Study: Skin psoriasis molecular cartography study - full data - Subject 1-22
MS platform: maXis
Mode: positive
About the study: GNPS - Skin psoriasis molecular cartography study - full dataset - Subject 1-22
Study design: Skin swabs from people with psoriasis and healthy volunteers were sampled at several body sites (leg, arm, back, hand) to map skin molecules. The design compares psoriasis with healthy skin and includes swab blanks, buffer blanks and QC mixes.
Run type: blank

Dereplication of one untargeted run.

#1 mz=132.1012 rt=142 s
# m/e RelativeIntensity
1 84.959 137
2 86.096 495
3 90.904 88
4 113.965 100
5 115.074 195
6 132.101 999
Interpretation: Ion C6H14NO2+, likely [M+H]+ of C6H13NO2; structure open. Estimated probability 0.90.
Peak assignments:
- 132.101 C6H14NO2+ precursor
- 115.074 C6H11O2+ loss of NH3
- 86.096 C5H12N+ loss of CH2O2
Possible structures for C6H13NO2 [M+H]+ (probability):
- 0.11 Isoleucine, CCC(C)C(N)C(=O)O
- 0.05 Leucine, CC(C)CC(N)C(=O)O
- 0.84 none of these

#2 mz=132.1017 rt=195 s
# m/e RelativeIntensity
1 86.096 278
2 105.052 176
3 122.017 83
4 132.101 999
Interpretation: Ion C6H14NO2+, likely [M+H]+ of C6H13NO2; structure open. Class: Carboxylic acids and derivatives. Estimated probability 0.96.
Peak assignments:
- 132.101 C6H14NO2+ precursor
- 86.096 C5H12N+ loss of CH2O2
Possible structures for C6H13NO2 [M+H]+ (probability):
- 0.27 Isoleucine, CCC(C)C(N)C(=O)O
- 0.05 Leucine, CC(C)CC(N)C(=O)O
- 0.68 none of these

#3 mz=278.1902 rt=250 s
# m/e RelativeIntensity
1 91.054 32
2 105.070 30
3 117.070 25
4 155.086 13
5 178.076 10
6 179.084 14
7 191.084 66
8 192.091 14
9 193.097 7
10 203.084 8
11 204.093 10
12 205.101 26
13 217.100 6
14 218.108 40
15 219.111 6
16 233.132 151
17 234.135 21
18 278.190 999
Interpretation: Composition C20H24N+; not identified further. Class: Dibenzocycloheptenes. Estimated probability 1.00.
Peak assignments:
- 278.190 C20H24N+ precursor
- 233.132 C18H17+ loss of C2H7N
- 218.108 C17H14+•
- 205.101 C16H13+ loss of C4H11N
- 191.084 C15H11+ loss of C5H13N
- 179.084 C14H11+ loss of C6H13N
- 155.086 C12H11+
- 117.070 C9H9+
- 105.070 C8H9+
- 91.054 C7H7+

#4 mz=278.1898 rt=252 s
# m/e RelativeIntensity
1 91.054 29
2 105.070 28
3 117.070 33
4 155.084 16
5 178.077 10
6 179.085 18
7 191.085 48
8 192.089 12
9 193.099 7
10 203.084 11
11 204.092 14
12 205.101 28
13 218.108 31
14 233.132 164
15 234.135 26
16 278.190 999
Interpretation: Composition C20H24N+; not identified further. Estimated probability 1.00.
Peak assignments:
- 278.190 C20H24N+ precursor
- 233.132 C18H17+ loss of C2H7N
- 218.108 C17H14+•
- 205.101 C16H13+ loss of C4H11N
- 191.085 C15H11+ loss of C5H13N
- 179.085 C14H11+ loss of C6H13N
- 155.084 C12H11+
- 117.070 C9H9+
- 105.070 C8H9+
- 91.054 C7H7+

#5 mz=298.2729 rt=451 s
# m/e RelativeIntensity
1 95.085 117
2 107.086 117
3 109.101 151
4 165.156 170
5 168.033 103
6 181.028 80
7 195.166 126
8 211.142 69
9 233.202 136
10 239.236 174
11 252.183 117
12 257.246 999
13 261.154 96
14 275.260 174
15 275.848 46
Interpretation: Composition C18H36NO2+; not identified further. Estimated probability 0.92.
Peak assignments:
- 257.246 C16H33O2+ loss of C2H3N
- 239.236 C16H31O+ loss of C2H5NO
- 109.101 C8H13+
- 107.086 C8H11+
- 95.085 C7H11+
